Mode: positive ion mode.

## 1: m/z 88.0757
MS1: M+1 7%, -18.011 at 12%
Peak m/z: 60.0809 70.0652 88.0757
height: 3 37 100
ion: [C3H10N+] [C4H8N+] [C4H10NO+ (precursor)]
Which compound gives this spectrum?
Likely formula C4H9NO ([M+H]+, ion C4H10NO+). Observed at 10.9 min. Collision energy 57.
Ranked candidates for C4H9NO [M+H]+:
5% Isobutyramide, CC(C)C(N)=O
5% 2-(1-Aziridinyl)ethanol, OCCN1CC1
3% pyrrolidin-3-ol, OC1CCNC1
87% none of these

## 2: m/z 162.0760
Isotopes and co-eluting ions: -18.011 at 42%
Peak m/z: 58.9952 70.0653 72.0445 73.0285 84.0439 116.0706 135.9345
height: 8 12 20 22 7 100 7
ion: - [C4H8N+] [C3H6NO+] [C3H5O2+] [C4H6NO+] [C5H10NO2+] -
Which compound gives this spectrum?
Likely formula C6H11NO4 ([M+H]+, ion C6H12NO4+). Likely class: Carboxylic acids and derivatives. Observed at 11.0 min. Collision energy 57.

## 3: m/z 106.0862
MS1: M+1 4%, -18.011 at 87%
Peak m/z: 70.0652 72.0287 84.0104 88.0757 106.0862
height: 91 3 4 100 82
ion: [C4H8N+] - - [C4H10NO+] [C4H12NO2+ (precursor)]
Best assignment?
Likely formula C4H11NO2 ([M+H]+, ion C4H12NO2+). Observed at 10.9 min. Collision energy 57.
Ranked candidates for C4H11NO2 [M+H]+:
7% Diethanolamine, OCCNCCO
7% 1-[hydroxy(methyl)amino]propan-2-ol, CC(O)CN(C)O
5% 1-aminobutane-1,3-diol, CC(O)CC(N)O
4% 1-(methylamino)propane-2,2-diol, CNCC(C)(O)O
3% 2-(methylamino)propane-1,1-diol, CNC(C)C(O)O
74% none of these

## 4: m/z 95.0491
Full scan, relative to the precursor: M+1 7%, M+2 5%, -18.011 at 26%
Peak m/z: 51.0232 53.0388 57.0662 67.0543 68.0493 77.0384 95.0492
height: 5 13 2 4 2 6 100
ion: [C4H3+] [C4H5+] - [C5H7+] - [C6H5+] [C6H7O+ (precursor)]
Which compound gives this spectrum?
Ion formula C6H7O+; adduct and structure open. Observed at 10.9 min. Collision energy 57.

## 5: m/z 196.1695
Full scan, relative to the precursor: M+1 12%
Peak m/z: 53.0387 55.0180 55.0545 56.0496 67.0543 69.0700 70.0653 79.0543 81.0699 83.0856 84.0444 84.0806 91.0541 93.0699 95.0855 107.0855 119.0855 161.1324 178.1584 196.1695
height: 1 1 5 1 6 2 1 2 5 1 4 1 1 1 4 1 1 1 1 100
ion: [C4H5+] [C3H3O+] [C4H7+] [C3H6N+] [C5H7+] [C5H9+] [C4H8N+] [C6H7+] [C6H9+] [C6H11+] [C4H6NO+] [C5H10N+] [C7H7+] [C7H9+] [C7H11+] [C8H11+] [C9H11+] [C12H17+] [C12H20N+] [C12H22NO+ (precursor)]
Annotation?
Likely formula C12H21NO ([M+H]+, ion C12H22NO+). Observed at 10.8 min. Collision energy 57.
Ranked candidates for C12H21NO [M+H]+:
17% 5-[(E)-oct-1-enyl]pyrrolidin-2-one, CCCCCCC=CC1CCC(=O)N1
83% none of these

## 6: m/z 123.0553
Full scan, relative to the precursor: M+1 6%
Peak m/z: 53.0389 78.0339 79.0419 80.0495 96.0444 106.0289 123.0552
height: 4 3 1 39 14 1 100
ion: [C4H5+] [C5H4N+] - [C5H6N+] [C5H6NO+] [C6H4NO+] [C6H7N2O+ (precursor)]
What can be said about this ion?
Nicotinamide, C6H6N2O, [M+H]+, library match (level 2). SMILES OC(=N)c1cccnc1. Compound class: Pyridines and derivatives. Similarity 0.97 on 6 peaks. Observed at 11.0 min. Collision energy 57.

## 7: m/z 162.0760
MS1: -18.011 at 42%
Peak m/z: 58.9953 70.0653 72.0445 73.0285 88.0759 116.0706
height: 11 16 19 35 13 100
ion: - [C4H8N+] [C3H6NO+] [C3H5O2+] [C4H10NO+] [C5H10NO2+]
What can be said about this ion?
Likely formula C6H11NO4 ([M+H]+, ion C6H12NO4+). Likely class: Carboxylic acids and derivatives. Observed at 10.9 min. Collision energy 57.

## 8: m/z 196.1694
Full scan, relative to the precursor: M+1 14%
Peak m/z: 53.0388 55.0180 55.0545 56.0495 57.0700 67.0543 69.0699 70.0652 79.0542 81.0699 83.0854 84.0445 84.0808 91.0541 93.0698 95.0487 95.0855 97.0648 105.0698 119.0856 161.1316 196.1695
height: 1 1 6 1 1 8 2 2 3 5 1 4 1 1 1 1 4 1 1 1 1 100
ion: [C4H5+] [C3H3O+] [C4H7+] [C3H6N+] [C4H9+] [C5H7+] [C5H9+] [C4H8N+] [C6H7+] [C6H9+] [C6H11+] [C4H6NO+] [C5H10N+] [C7H7+] [C7H9+] [C6H7O+] [C7H11+] [C6H9O+] [C8H9+] [C9H11+] [C12H17+] [C12H22NO+ (precursor)]
Which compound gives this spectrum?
Likely formula C12H21NO ([M+H]+, ion C12H22NO+). Observed at 10.9 min. Collision energy 57.
Ranked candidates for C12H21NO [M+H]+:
17% 5-[(E)-oct-1-enyl]pyrrolidin-2-one, CCCCCCC=CC1CCC(=O)N1
83% none of these

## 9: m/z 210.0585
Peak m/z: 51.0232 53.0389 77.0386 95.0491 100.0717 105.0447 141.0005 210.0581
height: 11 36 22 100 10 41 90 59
ion: [C4H3+] [C4H5+] [C6H5+] [C6H7O+] - - [C6H5O2S+] [C10H12NO2S+ (precursor)]
Best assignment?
Ion formula C10H12NO2S+; adduct and structure open. Likely class: Benzene and substituted derivatives. Observed at 11.0 min. Collision energy 57.

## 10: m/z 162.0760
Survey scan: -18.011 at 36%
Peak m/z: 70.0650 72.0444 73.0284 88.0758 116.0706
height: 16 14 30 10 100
ion: [C4H8N+] [C3H6NO+] [C3H5O2+] [C4H10NO+] [C5H10NO2+]
Identity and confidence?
Likely formula C6H11NO4 ([M+H]+, ion C6H12NO4+). Likely class: Carboxylic acids and derivatives. Observed at 10.8 min. Collision energy 57.

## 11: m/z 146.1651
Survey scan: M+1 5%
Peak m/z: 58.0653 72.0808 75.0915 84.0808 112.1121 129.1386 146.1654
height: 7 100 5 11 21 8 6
ion: [C3H8N+] [C4H10N+ from *CCCCN] [C3H11N2+] - - [C7H17N2+] [C7H20N3+ (precursor)]
What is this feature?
Level 2: spermidine | C7H19N3 | [M+H]+ | C(N)CCNCCCCN. Class: Organic nitrogen compounds > Organonitrogen compounds. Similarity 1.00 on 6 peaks. Observed at 11.0 min. Collision energy 57.

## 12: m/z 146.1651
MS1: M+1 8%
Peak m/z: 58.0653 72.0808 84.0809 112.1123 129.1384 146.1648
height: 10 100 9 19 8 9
ion: [C3H8N+] [C4H10N+ from *CCCCN] - - [C7H17N2+] [C7H20N3+ (precursor)]
What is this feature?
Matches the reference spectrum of spermidine. Formula C7H19N3, ion [M+H]+, structure NCCCCNCCCN. Compound class: Organonitrogen compounds. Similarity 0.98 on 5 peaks. Observed at 10.9 min. Collision energy 57.

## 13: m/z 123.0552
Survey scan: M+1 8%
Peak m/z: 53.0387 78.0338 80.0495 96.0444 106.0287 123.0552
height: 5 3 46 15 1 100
ion: [C4H5+] [C5H4N+] [C5H6N+] [C5H6NO+] [C6H4NO+] [C6H7N2O+ (precursor)]
Best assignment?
Level 2: Nicotinamide | C6H6N2O | [M+H]+ | N=C(O)c1cccnc1. (Organoheterocyclic compounds / Pyridines and derivatives). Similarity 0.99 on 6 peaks. Observed at 10.9 min. Collision energy 57.

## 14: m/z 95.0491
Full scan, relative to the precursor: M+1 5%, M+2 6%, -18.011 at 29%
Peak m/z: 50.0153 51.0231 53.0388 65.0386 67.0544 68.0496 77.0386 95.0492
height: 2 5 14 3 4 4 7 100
ion: [C4H2+•] [C4H3+] [C4H5+] [C5H5+] [C5H7+] - [C6H5+] [C6H7O+ (precursor)]
What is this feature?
Ion formula C6H7O+; adduct and structure open. Observed at 10.9 min. Collision energy 57.

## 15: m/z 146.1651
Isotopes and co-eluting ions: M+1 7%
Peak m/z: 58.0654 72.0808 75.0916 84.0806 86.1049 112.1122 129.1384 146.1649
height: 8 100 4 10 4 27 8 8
ion: [C3H8N+] [C4H10N+ from *CCCCN] [C3H11N2+] - - - [C7H17N2+] [C7H20N3+ (precursor)]
What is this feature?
[M+H]+, C7H19N3, NCCCCNCCCN, spermidine [level 2]. Class: Organic nitrogen compounds > Organonitrogen compounds. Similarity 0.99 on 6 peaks. Observed at 10.8 min. Collision energy 57.

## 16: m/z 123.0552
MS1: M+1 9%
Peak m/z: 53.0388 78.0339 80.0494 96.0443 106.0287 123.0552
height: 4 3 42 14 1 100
ion: [C4H5+] [C5H4N+] [C5H6N+] [C5H6NO+] [C6H4NO+] [C6H7N2O+ (precursor)]
Annotation?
[M+H]+, C6H6N2O, N=C(O)c1cccnc1, Nicotinamide [level 2]. Compound class: Organoheterocyclic compounds > Pyridines and derivatives. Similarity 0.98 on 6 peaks. Observed at 10.9 min. Collision energy 57.

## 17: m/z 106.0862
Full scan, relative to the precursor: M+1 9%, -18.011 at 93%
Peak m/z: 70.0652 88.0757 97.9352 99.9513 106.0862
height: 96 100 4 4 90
ion: [C4H8N+] [C4H10NO+] - - [C4H12NO2+ (precursor)]
What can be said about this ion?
Likely formula C4H11NO2 ([M+H]+, ion C4H12NO2+). Observed at 10.8 min. Collision energy 57.
Ranked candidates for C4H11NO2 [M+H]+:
7% Diethanolamine, OCCNCCO
7% 1-[hydroxy(methyl)amino]propan-2-ol, CC(O)CN(C)O
5% 1-aminobutane-1,3-diol, CC(O)CC(N)O
4% 1-(methylamino)propane-2,2-diol, CNCC(C)(O)O
3% 2-(methylamino)propane-1,1-diol, CNC(C)C(O)O
74% none of these

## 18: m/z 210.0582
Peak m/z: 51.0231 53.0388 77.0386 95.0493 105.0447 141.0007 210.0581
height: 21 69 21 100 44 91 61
ion: [C4H3+] [C4H5+] [C6H5+] [C6H7O+] - [C6H5O2S+] [C10H12NO2S+ (precursor)]
What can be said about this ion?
Ion formula C10H12NO2S+; adduct and structure open. Likely class: Benzene and substituted derivatives. Observed at 10.9 min. Collision energy 57.

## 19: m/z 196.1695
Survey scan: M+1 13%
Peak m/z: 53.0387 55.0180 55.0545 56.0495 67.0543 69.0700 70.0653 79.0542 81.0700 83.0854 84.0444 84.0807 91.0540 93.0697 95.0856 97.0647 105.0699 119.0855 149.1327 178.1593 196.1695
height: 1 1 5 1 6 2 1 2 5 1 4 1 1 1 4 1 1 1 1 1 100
ion: [C4H5+] [C3H3O+] [C4H7+] [C3H6N+] [C5H7+] [C5H9+] [C4H8N+] [C6H7+] [C6H9+] [C6H11+] [C4H6NO+] [C5H10N+] [C7H7+] [C7H9+] [C7H11+] [C6H9O+] [C8H9+] [C9H11+] [C11H17+] [C12H20N+] [C12H22NO+ (precursor)]
What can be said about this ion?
Likely formula C12H21NO ([M+H]+, ion C12H22NO+). Observed at 11.0 min. Collision energy 57.
Ranked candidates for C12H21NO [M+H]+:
16% 5-[(E)-oct-1-enyl]pyrrolidin-2-one, CCCCCCC=CC1CCC(=O)N1
84% none of these

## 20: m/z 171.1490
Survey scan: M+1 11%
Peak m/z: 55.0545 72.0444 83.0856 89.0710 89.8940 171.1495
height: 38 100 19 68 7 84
ion: [C4H7+] [C3H6NO+] [C6H11+] [C3H9N2O+] - [C9H19N2O+ (precursor)]
What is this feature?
Likely formula C9H18N2O ([M+H]+, ion C9H19N2O+). Observed at 11.0 min. Collision energy 57.
Ranked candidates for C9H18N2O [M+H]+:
29% 3-Cyclohexyl-1,1-dimethylurea, CN(C)C(=O)NC1CCCCC1
71% none of these

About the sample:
MS platform: Thermo Q Exactive HF hybrid Orbitrap
Study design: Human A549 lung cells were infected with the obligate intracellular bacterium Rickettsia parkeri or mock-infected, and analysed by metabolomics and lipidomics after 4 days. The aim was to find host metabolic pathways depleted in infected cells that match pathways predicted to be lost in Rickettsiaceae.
Run type: blank
Project: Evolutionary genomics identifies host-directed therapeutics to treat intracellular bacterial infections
